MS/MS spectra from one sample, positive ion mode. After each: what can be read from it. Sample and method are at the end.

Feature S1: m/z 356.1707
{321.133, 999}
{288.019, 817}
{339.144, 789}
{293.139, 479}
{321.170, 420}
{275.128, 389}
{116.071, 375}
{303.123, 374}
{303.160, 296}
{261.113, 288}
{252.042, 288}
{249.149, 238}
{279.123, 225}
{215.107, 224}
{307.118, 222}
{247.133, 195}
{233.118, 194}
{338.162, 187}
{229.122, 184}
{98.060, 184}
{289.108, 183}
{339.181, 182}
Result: Composition C17H26NO7+; not identified further. Confidence 1.00. Elutes at 5.5 min.
Peak formulas, by exact mass: 339.144 C17H23O7+ loss of NH3 | 321.133 C17H21O6+ loss of H2O + NH3 | 307.118 C16H19O6+ loss of CH7NO | 303.123 C17H19O5+ loss of 2 H2O + NH3 | 293.139 C16H21O5+ loss of CH5NO2 | 289.108 C16H17O5+ loss of CH9NO2 | 279.123 C15H19O5+ loss of C2H7NO2 | 275.128 C16H19O4+ loss of CH7NO3 | 261.113 C15H17O4+ loss of C2H9NO3 | 249.149 C15H21O3+ loss of C2H5NO4 | 247.133 C15H19O3+ loss of C2H7NO4 | 233.118 C14H17O3+ loss of C3H9NO4 | 229.122 C15H17O2+ loss of C2H9NO5 | 215.107 C14H15O2+ loss of C3H11NO5

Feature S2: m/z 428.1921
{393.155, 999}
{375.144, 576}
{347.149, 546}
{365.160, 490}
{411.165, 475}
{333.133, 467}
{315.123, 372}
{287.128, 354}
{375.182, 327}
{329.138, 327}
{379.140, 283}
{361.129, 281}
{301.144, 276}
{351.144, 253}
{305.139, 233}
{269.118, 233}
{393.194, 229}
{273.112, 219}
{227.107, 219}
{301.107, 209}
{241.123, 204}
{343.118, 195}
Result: C20H30NO9+; most likely C20H26O9 as [M+NH4]+. No structure assigned. Confidence 0.99. Elutes at 5.5 min.
Peak formulas, by exact mass: 411.165 C20H27O9+ loss of NH3 | 393.155 C20H25O8+ loss of H2O + NH3 | 379.140 C19H23O8+ loss of CH7NO | 375.144 C20H23O7+ loss of 2 H2O + NH3 | 365.160 C19H25O7+ loss of CH5NO2 | 361.129 C19H21O7+ loss of CH9NO2 | 351.144 C18H23O7+ loss of C2H7NO2 | 347.149 C19H23O6+ loss of CH7NO3 | 343.118 C19H19O6+ loss of CH11NO3 | 333.133 C18H21O6+ loss of C2H9NO3 | 329.138 C19H21O5+ loss of CH9NO4 | 315.123 C18H19O5+ loss of C2H11NO4 | 305.139 C17H21O5+ loss of C3H9NO4 | 301.144 C18H21O4+ loss of C2H9NO5 | 301.107 C17H17O5+ loss of C3H13NO4 | 287.128 C17H19O4+ loss of C3H11NO5 | 269.118 C17H17O3+ loss of C3H13NO6 | 227.107 C15H15O2+

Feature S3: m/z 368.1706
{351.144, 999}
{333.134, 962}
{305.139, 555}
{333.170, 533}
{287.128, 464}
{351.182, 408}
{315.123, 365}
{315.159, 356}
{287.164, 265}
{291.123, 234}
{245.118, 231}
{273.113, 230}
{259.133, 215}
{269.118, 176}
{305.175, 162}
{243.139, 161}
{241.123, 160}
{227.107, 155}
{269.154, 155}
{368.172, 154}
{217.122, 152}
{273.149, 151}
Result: Composition C18H26NO7+; not identified further. Confidence 1.00. Elutes at 5.5 min.
Peak formulas, by exact mass: 368.172 precursor | 351.144 C18H23O7+ loss of NH3 | 333.134 C18H21O6+ loss of H2O + NH3 | 315.123 C18H19O5+ loss of 2 H2O + NH3 | 305.139 C17H21O5+ loss of CH5NO2 | 291.123 C16H19O5+ loss of C2H7NO2 | 287.128 C17H19O4+ loss of CH7NO3 | 273.149 C17H21O3+ loss of CH5NO4 | 273.113 C16H17O4+ loss of C2H9NO3 | 269.118 C17H17O3+ loss of CH9NO4 | 259.133 C16H19O3+ loss of C2H7NO4 | 245.118 C15H17O3+ loss of C3H9NO4 | 243.139 C16H19O2+ loss of C2H7NO5 | 241.123 C16H17O2+ loss of C2H9NO5 | 227.107 C15H15O2+ loss of C3H11NO5 | 217.122 C14H17O2+ loss of C4H9NO5

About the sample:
Source given for the study: Ocean Environmental Samples
Acquired on: Q Exactive
Method: Q Exactive LC-MS
Title: 220420 PlumesBlooms EnvMetabOrbi
